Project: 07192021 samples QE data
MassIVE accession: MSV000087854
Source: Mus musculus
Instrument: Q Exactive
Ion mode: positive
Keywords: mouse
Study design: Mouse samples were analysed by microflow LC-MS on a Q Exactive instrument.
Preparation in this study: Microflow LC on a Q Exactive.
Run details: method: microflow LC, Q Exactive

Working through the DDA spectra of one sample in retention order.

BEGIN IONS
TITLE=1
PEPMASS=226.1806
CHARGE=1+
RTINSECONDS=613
173.1328 999 C13H17+ (2 H2O + NH3 lost)
81.0701 796 C6H9+
95.0856 753 C7H11+
226.1805 659 C13H24NO2+ (precursor)
107.0857 593 C8H11+
131.0856 469 C10H11+ (C3H13NO2 lost)
67.0547 365 C5H7+
93.0700 351 C7H9+
163.1483 338 C12H19+ (CH5NO2 lost)
180.1748 282 C12H22N+ (CH2O2 lost)
149.1327 257 C11H17+ (C2H7NO2 lost)
121.1013 253 C9H13+
209.1538 243 C13H21O2+ (NH3 lost)
191.1431 199 C13H19O+ (H2O + NH3 lost)
79.0545 187 C6H7+
161.9697 185
83.0858 184 C6H11+
147.1174 152 C11H15+ (C2H9NO2 lost)
208.1702 136 C13H22NO+ (H2O lost)
97.0649 133 C6H9O+
69.0703 132 C5H9+
109.1013 131 C8H13+
91.0542 126 C7H7+
105.0701 112 C8H9+
55.0548 108 C4H7+
97.1011 105 C7H13+
111.0804 104 C7H11O+
145.1012 103 C11H13+ (C2H11NO2 lost)
END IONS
Ion formula C13H24NO2+; adduct and structure open. (p = 1.00)

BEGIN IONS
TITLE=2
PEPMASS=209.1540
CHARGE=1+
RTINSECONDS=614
81.0702 999 C6H9+
95.0856 978 C7H11+
209.1539 640 C13H21O2+ (precursor)
173.1325 479 C13H17+ (2 H2O lost)
67.0547 408 C5H7+
107.0857 369 C8H11+
131.0856 281 C10H11+ (C3H10O2 lost)
93.0700 274 C7H9+
149.1328 272 C11H17+ (C2H4O2 lost)
191.1432 220 C13H19O+ (H2O lost)
59.0371 198
117.9595 191
79.0546 178 C6H7+
109.1015 173 C8H13+
97.0649 160 C6H9O+
114.0914 155
163.1483 144 C12H19+ (CH2O2 lost)
121.1012 136 C9H13+ (C4H8O2 lost)
147.1169 135 C11H15+ (C2H6O2 lost)
149.0964 132 C10H13O+ (C3H8O lost)
111.0808 120 C7H11O+ (C6H10O lost)
91.0544 107 C7H7+
83.0857 106 C6H11+
145.1013 89 C11H13+ (C2H8O2 lost)
72.0447 83
83.0494 79 C5H7O+
69.0703 77 C5H9+
109.0650 74 C7H9O+
END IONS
Ion formula C13H21O2+; adduct and structure open. (p = 1.00)

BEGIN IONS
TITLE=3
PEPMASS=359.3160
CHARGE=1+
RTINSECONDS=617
341.3054 999 C21H41O3+ (H2O lost)
57.0704 944 C4H9+
71.0859 785 C5H11+
95.0856 734 C7H11+
85.1013 515 C6H13+
81.0701 493 C6H9+
109.1013 416 C8H13+
97.1013 399 C7H13+
83.0857 340 C6H11+
67.0546 232 C5H7+
123.1169 210 C9H15+
69.0703 205 C5H9+
111.1169 182 C8H15+
267.2685 143 C18H35O+ (C3H8O3 lost)
137.1326 119 C10H17+
55.0548 95 C4H7+
57.0340 94 C3H5O+
285.2792 92 C18H37O2+ (C3H6O2 lost)
75.0444 51 C3H7O2+
249.2580 38 C18H33+
125.1327 37 C9H17+
151.1483 35 C11H19+
89.0597 24
103.0751 24 C5H11O2+
99.1169 23 C7H15+
END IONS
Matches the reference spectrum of MG 18:0: C21H42O4, ion [M+H]+.

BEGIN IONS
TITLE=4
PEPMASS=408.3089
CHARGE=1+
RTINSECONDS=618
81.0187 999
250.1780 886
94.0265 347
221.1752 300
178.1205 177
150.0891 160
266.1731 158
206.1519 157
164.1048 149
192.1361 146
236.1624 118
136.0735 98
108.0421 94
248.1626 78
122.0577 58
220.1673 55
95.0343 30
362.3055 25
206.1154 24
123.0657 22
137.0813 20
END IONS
Unassigned.

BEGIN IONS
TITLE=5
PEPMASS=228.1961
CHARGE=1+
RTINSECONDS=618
95.0856 999 C7H11+
175.1483 731 C13H19+ (2 H2O + NH3 lost)
109.1013 647 C8H13+
83.0857 430 C6H11+
81.0701 362 C6H9+
67.0547 290 C5H7+
97.1013 281 C7H13+
193.1587 263 C13H21O+ (H2O + NH3 lost)
133.1013 235 C10H13+ (C3H13NO2 lost)
69.0703 224 C5H9+
55.0548 193 C4H7+
119.0857 176 C9H11+
228.1963 147 C13H26NO2+ (precursor)
147.1171 120 C11H15+ (C2H11NO2 lost)
93.0699 109 C7H9+
151.1483 106 C11H19+ (C2H7NO2 lost)
111.0806 101 C7H11O+
97.0651 92 C6H9O+
211.1699 87 C13H23O2+ (NH3 lost)
149.1326 77 C11H17+ (C2H9NO2 lost)
135.1168 75 C10H15+ (C3H11NO2 lost)
137.0962 73
105.0701 69 C8H9+
107.0856 69 C8H11+
123.1169 68 C9H15+
121.1013 59 C9H13+
79.0546 55 C6H7+
85.0650 48 C5H9O+
END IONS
Ion formula C13H26NO2+; adduct and structure open. (p = 1.00)

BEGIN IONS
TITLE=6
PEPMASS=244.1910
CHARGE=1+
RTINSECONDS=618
163.1483 999 C12H19+ (CH7NO3 lost)
181.1588 939 C12H21O+ (CH5NO2 lost)
81.0701 866 C6H9+
83.0858 729 C6H11+
97.1014 617 C7H13+
95.0856 553 C7H11+
121.1013 496 C9H13+
107.0857 411 C8H11+
69.0702 342 C5H9+
55.0548 304 C4H7+
67.0546 301 C5H7+
93.0701 287 C7H9+
79.0546 195 C6H7+
111.0806 188 C7H11O+
227.1648 180 C13H23O3+ (NH3 lost)
131.0858 167 C10H11+
244.1913 164 C13H26NO3+ (precursor)
198.1853 138 C12H24NO+ (CH2O2 lost)
97.0650 131 C6H9O+
57.0704 130 C4H9+
135.1172 129 C10H15+
226.1806 126 C13H24NO2+ (H2O lost)
173.1328 87 C13H17+ (H9NO3 lost)
71.0859 87 C5H11+
99.0804 83 C6H11O+
109.1010 78 C8H13+
114.0914 74 C6H12NO+
111.1169 71 C8H15+
END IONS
C13H26NO3+; most likely C13H25NO3 as [M+H]+. No structure assigned. Class: Fatty Acyls. (p = 0.92).
Chance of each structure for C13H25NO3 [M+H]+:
  13-amino-13-oxotridecanoic acid, NC(=O)CCCCCCCCCCCC(=O)O (in silico): 13%
  not listed: 87%

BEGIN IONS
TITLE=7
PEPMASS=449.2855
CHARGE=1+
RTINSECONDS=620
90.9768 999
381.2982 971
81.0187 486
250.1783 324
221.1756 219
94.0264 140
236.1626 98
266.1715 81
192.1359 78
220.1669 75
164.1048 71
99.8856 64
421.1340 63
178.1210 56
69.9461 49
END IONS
No confident match or formula.

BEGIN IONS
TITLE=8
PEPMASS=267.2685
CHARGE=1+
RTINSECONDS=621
57.0704 999 C4H9+
95.0857 802 C7H11+
71.0859 663 C5H11+
81.0702 515 C6H9+
85.1013 439 C6H13+
67.0546 417 C5H7+
109.1012 309 C8H13+
83.0856 291 C6H11+
97.1012 198 C7H13+
69.0703 158 C5H9+
55.0548 145 C4H7+
123.1169 135 C9H15+
111.1172 60 C8H15+
61.0136 55
95.0499 49
51.9086 42
END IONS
Ion formula C18H35O+; adduct and structure open. Class: Fatty Acyls. (p = 1.00)

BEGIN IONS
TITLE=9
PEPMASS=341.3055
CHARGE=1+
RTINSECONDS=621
341.3055 999 C21H41O3+ (precursor)
57.0704 504 C4H9+
71.0859 402 C5H11+
85.1014 256 C6H13+
95.0856 244 C7H11+
81.0701 161 C6H9+
57.0340 142 C3H5O+
109.1014 130 C8H13+
97.1013 119 C7H13+
83.0857 108 C6H11+
69.0703 96 C5H9+
67.0546 80 C5H7+
123.1169 56 C9H15+
55.0548 55 C4H7+
285.2791 53 C18H37O2+ (C3H4O lost)
111.1169 44 C8H15+
89.0598 32
103.0754 29 C5H11O2+
137.1328 25 C10H17+
267.2701 17
117.0912 11
END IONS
Ion formula C21H41O3+; adduct and structure open. Class: Glycerolipids. (p = 1.00)

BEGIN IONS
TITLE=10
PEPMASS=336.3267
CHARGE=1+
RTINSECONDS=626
95.0857 999 C7H11+
81.0702 937 C6H9+
319.3004 906 C22H39O+ (NH3 lost)
109.1014 733 C8H13+
69.0703 694 C5H9+
83.0858 675 C6H11+
97.1014 571 C7H13+
67.0547 568 C5H7+
336.3264 550 C22H42NO+ (precursor)
121.1014 454 C9H13+
135.1171 436 C10H15+
123.1170 363 C9H15+
301.2888 341 C22H37+ (H2O + NH3 lost)
57.0704 327 C4H9+
55.0548 323 C4H7+
111.1170 263 C8H15+
137.1328 239 C10H17+
161.1329 221 C12H17+
149.1328 207 C11H17+
93.0701 197 C7H9+
147.1172 193 C11H15+
107.0856 184 C8H11+
100.0758 175 C5H10NO+
71.0860 174 C5H11+
133.1013 172 C10H13+
175.1484 149 C13H19+
114.0916 146 C6H12NO+
119.0858 143 C9H11+
END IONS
C22H42NO+; most likely C22H41NO as [M+H]+. No structure assigned. (p = 0.93)

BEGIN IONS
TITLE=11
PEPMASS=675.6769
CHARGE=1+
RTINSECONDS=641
338.3423 999 C22H44NO+
321.3157 268 C22H41O+
97.1013 235 C7H13+
83.0858 214 C6H11+
303.3049 191 C22H39+
69.0703 186 C5H9+
81.0702 158 C6H9+
95.0857 153 C7H11+
57.0705 141 C4H9+
135.1170 121 C10H15+
111.1170 117 C8H15+
109.1013 112 C8H13+
121.1013 102 C9H13+
149.1328 86 C11H17+
71.0859 84 C5H11+
55.0548 73 C4H7+
114.0914 73 C6H12NO+
100.0758 70 C5H10NO+
111.0807 68 C7H11O+
128.1070 58 C7H14NO+
123.1169 56 C9H15+
85.1014 54 C6H13+
163.1484 53 C12H19+
97.0650 52 C6H9O+
67.0547 49 C5H7+
93.0701 49 C7H9+
125.0962 49 C8H13O+
107.0857 48 C8H11+
END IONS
Ion formula C44H87N2O2+; adduct and structure open. Class: Fatty Acyls. (p = 0.99)

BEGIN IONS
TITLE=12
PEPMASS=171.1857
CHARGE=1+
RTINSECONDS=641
100.1122 999 C6H14N+ (C4H9N lost)
72.0811 115 C4H10N+ (C6H13N lost)
171.1858 103 C10H23N2+ (precursor)
86.0966 68 C5H12N+ (C5H11N lost)
128.1437 25
89.0709 25
END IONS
Ion formula C10H23N2+; adduct and structure open. (p = 1.00)

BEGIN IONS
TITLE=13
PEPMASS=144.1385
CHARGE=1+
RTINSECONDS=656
144.1385 999 C8H18NO+ (precursor)
72.0812 130 C4H10N+ (C4H8O lost)
100.1122 101 C6H14N+ (C2H4O lost)
98.0965 70 C6H12N+ (C2H6O lost)
74.0968 47 C4H12N+ (C4H6O lost)
58.0657 20 C3H8N+ (C5H10O lost)
116.1069 11 C6H14NO+ (C2H4 lost)
86.0966 11 C5H12N+ (C3H6O lost)
101.1156 9
126.1278 8 C8H16N+ (H2O lost)
59.0609 6
56.0500 6 C3H6N+ (C5H12O lost)
115.1189 6
END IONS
C8H18NO+; most likely C8H17NO as [M+H]+. No structure assigned. (p = 0.92).
Chance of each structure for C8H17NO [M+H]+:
  3-(diethylamino)butan-2-one, CCN(CC)C(C)C(C)=O: 26%
  not listed: 74%

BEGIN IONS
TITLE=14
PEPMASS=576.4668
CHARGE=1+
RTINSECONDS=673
105.0007 999 C3H5O2S+
57.0704 222 C4H9+
73.0288 176 C3H5O2+
71.0860 174 C5H11+
85.1014 127 C6H13+
97.1015 126 C7H13+
111.1171 94 C8H15+
345.2094 86
273.1892 62 C15H29O2S+
69.0705 60 C5H9+
123.0117 49 C3H7O3S+
83.0861 49 C6H11+
531.4084 41 C30H59O5S+ (C2H7N lost)
77.0060 39
291.2017 35
89.0057 21
END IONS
C32H66NO5S+; most likely C32H62O5S as [M+NH4]+. No structure assigned. Class: Carboxylic acids and derivatives. (p = 0.91).
Chance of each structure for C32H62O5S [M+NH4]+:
  CCCCCCCCCCCCCCOC(=O)CCS(=O)CCC(=O)OCCCCCCCCCCCC (in silico): 20%
  not listed: 80%
